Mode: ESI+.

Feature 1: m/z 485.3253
strong (>30%): 251.1789 [C19H23+] 395.2574 [C26H35O3+ loss of C4H10O2] 449.3045 [C30H41O3+ loss of 2 H2O] 467.3147 [C30H43O4+ loss of H2O] 485.3250 [precursor]
medium (5-30%): 95.0858 [C7H11+] 107.0857 [C8H11+] 109.1014 [C8H13+] 121.1012 125.0960 145.1010 [C11H13+] 179.1066 [C11H15O2+] 257.1891 [C18H25O+] 269.1894 [C19H25O+] 307.2069 [C22H27O+ loss of C8H18O4] 333.2202 351.2308 [C24H31O2+ loss of C6H14O3] 359.2372 377.2469 413.2694 [C26H37O4+ loss of C4H8O] 421.3096 [C29H41O2+ loss of CH2O2 + H2O] 431.2932 [C30H39O2+ loss of 3 H2O]
What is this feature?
Composition C30H45O5+; not identified further. Possibly formed in the source. RT 5.7 min.

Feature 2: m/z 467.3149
strong (>30%): 449.3042 [C30H41O3+ loss of H2O] 467.3148 [precursor]
medium (5-30%): 95.0859 [C7H11+] 107.0858 [C8H11+] 125.0960 377.2462 [C26H33O2+ loss of C4H10O2] 395.2580 [C26H35O3+ loss of C4H8O] 431.2935 [C30H39O2+ loss of 2 H2O]
weak (<5%): 109.1015 [C8H13+] 121.1013 123.0805 [C8H11O+] 145.1010 [C11H13+] 185.1327 [C14H17+] 251.1798 [C19H23+] 283.2052 [C20H27O+ loss of C10H16O3] 321.2195 333.2193 351.2310 [C24H31O2+ loss of C6H12O2] 361.2498 379.2635 [C26H35O2+ loss of C4H8O2] 403.2983 [C29H39O+ loss of CH2O2 + H2O] 421.3098 [C29H41O2+ loss of CH2O2]
What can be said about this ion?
Composition C30H43O4+; not identified further. RT 5.7 min.

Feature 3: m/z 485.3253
strong (>30%): 431.2939 [C30H39O2+ loss of 3 H2O] 449.3043 [C30H41O3+ loss of 2 H2O] 467.3148 [C30H43O4+ loss of H2O] 485.3254 [precursor]
medium (5-30%): 95.0859 [C7H11+] 107.0858 [C8H11+] 109.1012 [C8H13+] 121.1012 123.0804 [C8H11O+] 125.0961 145.1012 [C11H13+] 185.1315 187.1479 [C14H19+] 257.1891 [C18H25O+] 333.2199 351.2310 [C24H31O2+ loss of C6H14O3] 359.2362 377.2467 379.2627 [C26H35O2+ loss of C4H10O3] 395.2570 [C26H35O3+ loss of C4H10O2] 413.2746 421.3098 [C29H41O2+ loss of CH2O2 + H2O]
What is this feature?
Composition C30H45O5+; not identified further. Possibly formed in the source. RT 5.7 min.

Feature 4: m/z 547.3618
strong (>30%): 267.2101 [C20H27+] 285.2208 [C20H29O+]
medium (5-30%): 95.0858 [C7H11+] 107.0857 [C8H11+] 109.1013 [C8H13+] 119.0856 [C9H11+] 121.1014 145.1015 [C11H13+] 147.1166 [C11H15+] 159.1166 [C12H15+] 161.1323 [C12H17+] 173.1321 [C13H17+] 175.1481 [C13H19+] 201.1635 [C15H21+] 303.2315 [C20H31O2+] 379.2619 397.2721 [C26H37O3+ loss of C6H14O4] 433.3086 [C30H41O2+ loss of C2H10O5] 451.3193 [C30H43O3+ loss of C2H8O4] 469.3302 [C30H45O4+ loss of C2H6O3] 487.3385 529.3491
Identity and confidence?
Composition C32H51O7+; not identified further. RT 5.7 min.

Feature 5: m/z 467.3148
strong (>30%): 449.3045 [C30H41O3+ loss of H2O] 467.3150 [precursor]
medium (5-30%): 95.0859 [C7H11+] 121.1012 125.0961 377.2471 [C26H33O2+ loss of C4H10O2] 395.2572 [C26H35O3+ loss of C4H8O] 431.2937 [C30H39O2+ loss of 2 H2O]
weak (<5%): 107.0858 [C8H11+] 109.1014 [C8H13+] 119.0856 [C9H11+] 123.0805 [C8H11O+] 133.1010 [C10H13+] 145.1008 [C11H13+] 171.1168 [C13H15+] 173.1324 [C13H17+] 185.1318 [C14H17+] 187.1480 [C14H19+] 361.2521 [C26H33O+ loss of C4H10O3] 379.2639 [C26H35O2+ loss of C4H8O2] 403.2988 [C29H39O+ loss of CH2O2 + H2O] 421.3102 [C29H41O2+ loss of CH2O2]
Best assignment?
Composition C30H43O4+; not identified further. RT 5.7 min.

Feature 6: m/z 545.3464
strong (>30%): 95.0858 [C7H11+] 255.2103 [C19H27+] 265.1946 [C20H25+] 283.2051 [C20H27O+] 301.2155 [C20H29O2+] 449.3042 [C30H41O3+ loss of C2H8O4] 467.3147 [C30H43O4+ loss of C2H6O3] 527.3365 [C32H47O6+ loss of H2O]
medium (5-30%): 107.0857 [C8H11+] 109.1013 [C8H13+] 125.0960 145.1011 [C11H13+] 241.1943 [C18H25+] 259.2054 [C18H27O+] 273.2207 [C19H29O+] 395.2550 403.2990 [C29H39O+ loss of C3H10O6] 413.2679 [C26H37O4+ loss of C6H12O3] 421.3100 [C29H41O2+ loss of C3H8O5] 431.2903 509.3247 [C32H45O5+ loss of 2 H2O] 545.3456 [precursor]
What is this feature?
Composition C32H49O7+; not identified further. RT 5.7 min.

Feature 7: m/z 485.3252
strong (>30%): 431.2938 [C30H39O2+ loss of 3 H2O] 449.3043 [C30H41O3+ loss of 2 H2O] 467.3151 [C30H43O4+ loss of H2O] 485.3256 [precursor]
medium (5-30%): 95.0859 [C7H11+] 107.0857 [C8H11+] 109.1016 [C8H13+] 121.1012 125.0961 137.0959 [C9H13O+] 149.1323 [C11H17+] 185.1320 [C14H17+] 223.1476 [C17H19+] 257.1896 [C18H25O+] 267.1740 [C19H23O+] 333.2206 361.2526 377.2469 379.2629 [C26H35O2+ loss of C4H10O3] 395.2570 [C26H35O3+ loss of C4H10O2] 397.2733 [C26H37O3+ loss of C4H8O2] 413.2777
Best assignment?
Composition C30H45O5+; not identified further. RT 5.7 min.

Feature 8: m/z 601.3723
strong (>30%): 251.1789 [C19H23+] 269.1894 [C19H25O+] 433.3095 [C30H41O2+ loss of C5H12O6] 451.3200 [C30H43O3+ loss of C5H10O5] 601.3726 [precursor]
medium (5-30%): 73.0290 [C3H5O2+] 95.0859 [C7H11+] 107.0857 [C8H11+] 125.0961 145.1008 [C11H13+] 149.0962 [C10H13O+] 197.1317 [C15H17+] 225.1636 [C17H21+] 243.1737 [C17H23O+] 253.1949 [C19H25+] 361.2515 [C26H33O+] 379.2625 [C26H35O2+] 397.2734 [C26H37O3+] 401.2309 [C24H33O5+] 415.2994 469.3309 [C30H45O4+ loss of C5H8O4] 583.3626 [C35H51O7+ loss of H2O]
Best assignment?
Composition C35H53O8+; not identified further. RT 5.7 min.

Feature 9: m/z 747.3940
strong (>30%): 97.0286 [C5H5O2+] 115.0391 [C5H7O3+] 149.0959 [C10H13O+] 201.0391 [C8H9O6+] 219.0497 [C8H11O7+] 451.3206 [C30H43O3+] 687.3723 [C38H55O11+ loss of C2H4O2]
medium (5-30%): 58.0658 83.0497 [C5H7O+] 85.0288 [C4H5O2+] 87.0081 [C3H3O3+] 95.0857 [C7H11+] 105.0184 [C3H5O4+] 107.0857 [C8H11+] 109.1014 [C8H13+] 415.2958 433.3091 [C30H41O2+] 511.3394 583.3661 [C35H51O7+ loss of C5H8O6] 643.3792 644.3868 688.3753
Identity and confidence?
C40H59O13+; most likely C40H58O13 as [M+H]+. No structure assigned. Likely class: Steroids and steroid derivatives. RT 5.7 min.

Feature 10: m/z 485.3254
strong (>30%): 467.3152 [C30H43O4+ loss of H2O] 485.3257 [precursor]
medium (5-30%): 95.0858 [C7H11+] 125.0961 137.0961 [C9H13O+] 351.2318 [C24H31O2+ loss of C6H14O3] 377.2473 395.2572 [C26H35O3+ loss of C4H10O2] 413.2686 [C26H37O4+ loss of C4H8O] 431.2941 [C30H39O2+ loss of 3 H2O] 449.3046 [C30H41O3+ loss of 2 H2O]
weak (<5%): 107.0858 [C8H11+] 121.1014 123.0808 [C8H11O+] 187.1481 [C14H19+] 193.1216 [C12H17O2+] 257.1895 [C18H25O+] 307.2061 [C22H27O+ loss of C8H18O4] 325.2175 [C22H29O2+ loss of C8H16O3] 335.2354 363.2304 379.2622 [C26H35O2+ loss of C4H10O3]
Best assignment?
Composition C30H45O5+; not identified further. Possibly formed in the source. RT 5.6 min.

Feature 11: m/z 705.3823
strong (>30%): 115.0391 [C5H7O3+] 201.0390 [C8H9O6+] 219.0495 [C8H11O7+]
medium (5-30%): 85.0289 [C4H5O2+] 87.0080 [C3H3O3+] 95.0859 [C7H11+] 97.0287 [C5H5O2+] 123.0806 [C8H11O+] 253.1950 [C19H25+] 271.2045 [C17H28NaO+] 379.2625 397.2737 433.3098 [C28H42NaO2+] 451.3199 469.3301 489.2477 615.3157 669.3631 687.3762 705.3826 [precursor]
weak (<5%): 105.0180 [C3H5O4+] 187.1482 [C14H19+]
Identity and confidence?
Composition C36H58NaO12+; not identified further. This ion alone may not settle the call. RT 5.7 min.

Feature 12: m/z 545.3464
strong (>30%): 95.0858 [C7H11+] 255.2104 [C19H27+] 265.1947 [C20H25+] 283.2052 [C20H27O+] 449.3046 [C30H41O3+ loss of C2H8O4] 527.3356 [C32H47O6+ loss of H2O]
medium (5-30%): 109.1013 [C8H13+] 145.1011 [C11H13+] 159.1165 [C12H15+] 171.1170 [C13H15+] 241.1947 [C18H25+] 259.2048 [C18H27O+] 273.2208 [C19H29O+] 301.2159 [C20H29O2+] 395.2569 [C26H35O3+ loss of C6H14O4] 413.2684 [C26H37O4+ loss of C6H12O3] 421.3091 [C29H41O2+ loss of C3H8O5] 431.2908 439.3204 [C29H43O3+ loss of C3H6O4] 467.3152 [C30H43O4+ loss of C2H6O3] 509.3259 [C32H45O5+ loss of 2 H2O] 545.3450 [precursor]
What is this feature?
Composition C32H49O7+; not identified further. RT 5.7 min.

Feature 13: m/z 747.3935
strong (>30%): 97.0287 [C5H5O2+] 115.0392 [C5H7O3+] 201.0391 [C8H9O6+] 219.0493 [C8H11O7+] 433.3091 [C30H41O2+] 451.3209 [C30H43O3+] 687.3723 [C38H55O11+ loss of C2H4O2]
medium (5-30%): 69.0342 [C4H5O+] 83.0497 [C5H7O+] 85.0290 [C4H5O2+] 95.0858 [C7H11+] 107.0857 [C8H11+] 149.0961 [C10H13O+] 159.1163 [C12H15+] 177.1269 [C12H17O+] 257.1905 [C18H25O+] 379.2634 [C26H35O2+] 397.2726 [C26H37O3+] 415.2982 [C30H39O+] 511.3431 [C32H47O5+] 643.3834 [C37H55O9+ loss of C3H4O4] 688.3721
Annotation?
C40H59O13+; most likely C40H58O13 as [M+H]+. No structure assigned. Likely class: Steroids and steroid derivatives. RT 5.7 min.

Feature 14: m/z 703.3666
strong (>30%): 201.0390 [C8H9O6+] 449.3045 467.3147 703.3693 [precursor]
medium (5-30%): 97.0287 [C5H5O2+] 115.0391 [C5H7O3+] 123.0804 [C8H11O+] 219.0496 [C8H11O7+] 253.1945 [C19H25+] 377.2467 395.2573 413.2750 [C19H41O9+] 431.2939 [C28H40NaO2+] 485.3257 613.2996 667.3459 685.3568 [C36H54NaO11+ loss of H2O]
weak (<5%): 105.0184 [C3H5O4+] 125.0963 359.2363 437.2312 [C25H34NaO5+] 489.2484
Annotation?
Composition C36H56NaO12+; not identified further. This ion alone may not settle the call. RT 5.7 min.

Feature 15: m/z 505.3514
strong (>30%): 267.2103 [C20H27+] 285.2209 [C20H29O+] 505.3520 [precursor]
medium (5-30%): 95.0858 [C7H11+] 109.1015 [C8H13+] 121.1014 147.1166 [C11H15+] 159.1166 [C12H15+] 161.1322 [C12H17+] 173.1326 [C13H17+] 175.1480 [C13H19+] 201.1636 [C15H21+] 303.2309 [C20H31O2+] 379.2627 397.2731 415.2818 451.3200 [C30H43O3+ loss of 3 H2O] 469.3297 [C30H45O4+ loss of 2 H2O] 487.3409 [C30H47O5+ loss of H2O]
weak (<5%): 113.0597 [C6H9O2+] 125.0963 239.1793 [C18H23+]
What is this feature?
Composition C30H49O6+; not identified further. RT 5.7 min.

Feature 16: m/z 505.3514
strong (>30%): 267.2100 [C20H27+] 285.2208 [C20H29O+] 505.3514 [precursor]
medium (5-30%): 95.0858 [C7H11+] 109.1014 [C8H13+] 125.0960 147.1167 [C11H15+] 159.1163 [C12H15+] 161.1327 [C12H17+] 163.0387 [C9H7O3+] 173.1324 [C13H17+] 175.1480 [C13H19+] 187.1473 303.2314 [C20H31O2+] 307.0578 325.0702 379.2614 397.2730 415.2849 [C26H39O4+ loss of C4H10O2] 451.3191 [C30H43O3+ loss of 3 H2O] 469.3300 [C30H45O4+ loss of 2 H2O] 487.3408 [C30H47O5+ loss of H2O]
Annotation?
Composition C30H49O6+; not identified further. RT 5.7 min.

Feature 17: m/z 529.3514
strong (>30%): 267.2102 [C20H27+] 285.2207 [C20H29O+] 397.2729 [C26H37O3+ loss of C6H12O3] 433.3098 [C30H41O2+ loss of C2H8O4] 451.3199 [C30H43O3+ loss of C2H6O3] 469.3305 [C30H45O4+ loss of C2H4O2] 529.3520 [precursor]
medium (5-30%): 95.0858 [C7H11+] 107.0856 [C8H11+] 109.1014 [C8H13+] 121.1011 145.1012 [C11H13+] 159.1165 [C12H15+] 161.1325 [C12H17+] 171.1166 [C13H15+] 173.1326 [C13H17+] 175.1481 [C13H19+] 187.1478 [C14H19+] 201.1632 [C15H21+] 379.2632 [C26H35O2+ loss of C6H14O4] 415.2892 511.3415 [C32H47O5+ loss of H2O]
Identity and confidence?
Composition C32H49O6+; not identified further. RT 5.7 min.

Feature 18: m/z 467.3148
strong (>30%): 449.3043 [C30H41O3+ loss of H2O] 467.3148 [precursor]
medium (5-30%): 125.0960 321.2204 [C23H29O+ loss of C7H14O3] 377.2464 [C26H33O2+ loss of C4H10O2] 421.3095 [C29H41O2+ loss of CH2O2] 431.2935 [C30H39O2+ loss of 2 H2O]
weak (<5%): 95.0869 107.0856 [C8H11+] 109.1014 [C8H13+] 121.1012 123.0804 [C8H11O+] 185.1325 [C14H17+] 325.2159 [C22H29O2+ loss of C8H14O2] 333.2198 335.2360 [C24H31O+ loss of C6H12O3] 351.2314 [C24H31O2+ loss of C6H12O2] 361.2532 [C26H33O+ loss of C4H10O3] 395.2563 403.2984 [C29H39O+ loss of CH2O2 + H2O] 413.2831 [C30H37O+ loss of 3 H2O] 439.3212 [C29H43O3+ loss of CO]
Identity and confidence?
Composition C30H43O4+; not identified further. RT 5.7 min.

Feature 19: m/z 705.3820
strong (>30%): 97.0287 [C5H5O2+] 115.0391 [C5H7O3+] 201.0390 [C8H9O6+] 219.0495 [C8H11O7+] 451.3195
medium (5-30%): 69.0341 [C4H5O+] 85.0288 [C4H5O2+] 87.0080 [C3H3O3+] 95.0857 [C7H11+] 105.0189 [C3H5O4+] 109.1014 [C8H13+] 125.0961 187.1475 [C14H19+] 253.1947 [C19H25+] 379.2621 393.2776 397.2728 415.2912 433.3095 [C28H42NaO2+] 469.3295 687.3759 705.3827 [precursor]
What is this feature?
Composition C36H58NaO12+; not identified further. This ion alone may not settle the call. RT 5.7 min.

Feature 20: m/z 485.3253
strong (>30%): 395.2575 [C26H35O3+ loss of C4H10O2] 431.2939 [C30H39O2+ loss of 3 H2O] 449.3042 [C30H41O3+ loss of 2 H2O] 467.3148 [C30H43O4+ loss of H2O] 485.3255 [precursor]
medium (5-30%): 95.0859 [C7H11+] 107.0856 [C8H11+] 109.1014 [C8H13+] 119.0858 [C9H11+] 121.1013 125.0962 185.1322 [C14H17+] 223.1483 [C17H19+] 237.1644 [C18H21+] 239.1796 [C18H23+] 257.1902 [C18H25O+] 333.2204 351.2306 [C24H31O2+ loss of C6H14O3] 361.2512 377.2463 379.2607 413.2772
Identity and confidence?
Composition C30H45O5+; not identified further. Possibly formed in the source. RT 5.7 min.

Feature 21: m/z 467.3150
strong (>30%): 449.3045 [C30H41O3+ loss of H2O] 467.3151 [precursor]
medium (5-30%): 95.0859 [C7H11+] 125.0961 377.2468 [C26H33O2+ loss of C4H10O2] 431.2936 [C30H39O2+ loss of 2 H2O]
weak (<5%): 107.0858 [C8H11+] 109.1016 [C8H13+] 119.0856 [C9H11+] 121.1012 123.0804 [C8H11O+] 145.1010 [C11H13+] 159.1165 [C12H15+] 201.1635 [C15H21+] 321.2208 [C23H29O+ loss of C7H14O3] 333.2205 [C24H29O+ loss of C6H14O3] 335.2360 [C24H31O+ loss of C6H12O3] 351.2319 [C24H31O2+ loss of C6H12O2] 395.2576 [C26H35O3+ loss of C4H8O] 403.2995 [C29H39O+ loss of CH2O2 + H2O] 413.2841 [C30H37O+ loss of 3 H2O] 421.3094 [C29H41O2+ loss of CH2O2]
What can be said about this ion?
Composition C30H43O4+; not identified further. RT 5.7 min.

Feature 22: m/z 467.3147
strong (>30%): 449.3044 [C30H41O3+ loss of H2O] 467.3149 [precursor]
medium (5-30%): 95.0858 [C7H11+] 109.1013 [C8H13+] 125.0961 185.1322 [C14H17+] 267.1735 [C19H23O+] 377.2463 [C26H33O2+ loss of C4H10O2] 379.2620 [C26H35O2+ loss of C4H8O2] 431.2939 [C30H39O2+ loss of 2 H2O]
weak (<5%): 107.0857 [C8H11+] 121.1013 123.0805 [C8H11O+] 223.1476 [C17H19+] 249.1642 [C19H21+] 251.1794 [C19H23+] 253.1582 [C18H21O+] 361.2524 [C26H33O+ loss of C4H10O3] 395.2572 [C26H35O3+ loss of C4H8O] 397.2741 [C26H37O3+ loss of C4H6O] 413.2829 [C30H37O+ loss of 3 H2O] 421.3105 [C29H41O2+ loss of CH2O2]
What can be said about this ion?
Composition C30H43O4+; not identified further. RT 5.7 min.

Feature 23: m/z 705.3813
strong (>30%): 97.0287 [C5H5O2+] 115.0390 [C5H7O3+] 201.0390 [C8H9O6+] 219.0495 [C8H11O7+] 433.3089 [C28H42NaO2+] 451.3195 705.3815 [precursor]
medium (5-30%): 69.0340 [C4H5O+] 85.0288 [C4H5O2+] 87.0080 [C3H3O3+] 95.0859 [C7H11+] 105.0184 [C3H5O4+] 187.1481 [C14H19+] 253.1950 [C19H25+] 269.1888 [C17H26NaO+] 271.2049 361.2509 [C24H34NaO+] 379.2624 397.2733 415.2936 469.3292 [C28H46NaO4+] 687.3703 [C36H56NaO11+ loss of H2O]
What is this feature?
Composition C36H58NaO12+; not identified further. This ion alone may not settle the call. RT 5.7 min.

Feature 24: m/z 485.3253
strong (>30%): 257.1894 [C18H25O+] 395.2577 [C26H35O3+ loss of C4H10O2] 449.3044 [C30H41O3+ loss of 2 H2O] 467.3148 [C30H43O4+ loss of H2O] 485.3253 [precursor]
medium (5-30%): 95.0858 [C7H11+] 107.0857 [C8H11+] 109.1013 [C8H13+] 121.1012 123.0805 [C8H11O+] 125.0961 211.1323 [C12H19O3+] 283.2053 [C20H27O+] 287.2013 [C19H27O2+ loss of C11H18O3] 325.2161 [C22H29O2+ loss of C8H16O3] 335.2361 [C24H31O+ loss of C6H14O4] 351.2314 [C24H31O2+ loss of C6H14O3] 353.2467 [C24H33O2+ loss of C6H12O3] 377.2464 413.2685 [C26H37O4+ loss of C4H8O] 421.3104 [C29H41O2+ loss of CH2O2 + H2O] 431.2941 [C30H39O2+ loss of 3 H2O]
Which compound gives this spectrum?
Composition C30H45O5+; not identified further. Possibly formed in the source. RT 5.7 min.

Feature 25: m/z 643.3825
strong (>30%): 149.0959 [C10H13O+] 433.3095 [C30H41O2+] 451.3202 [C30H43O3+ loss of C7H12O6]
medium (5-30%): 73.0289 [C3H5O2+] 95.0858 [C7H11+] 107.0858 [C8H11+] 115.0390 [C5H7O3+] 121.0650 [C8H9O+] 121.1011 123.1172 [C9H15+] 225.1628 251.1790 [C19H23+] 269.1898 [C19H25O+] 293.1891 [C21H25O+] 311.2002 [C21H27O2+] 377.2464 [C26H33O2+] 379.2623 [C26H35O2+] 397.2732 [C26H37O3+] 415.2978 [C30H39O+] 565.3511 [C35H49O6+ loss of C2H6O3] 643.3838 [precursor]
weak (<5%): 583.3596
What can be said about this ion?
Composition C37H55O9+; not identified further. RT 5.7 min.

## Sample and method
Sample origin: Actaea racemosa
MS platform: Orbitrap Fusion
Material: stem
Setting: botanical garden, adult live plants
Data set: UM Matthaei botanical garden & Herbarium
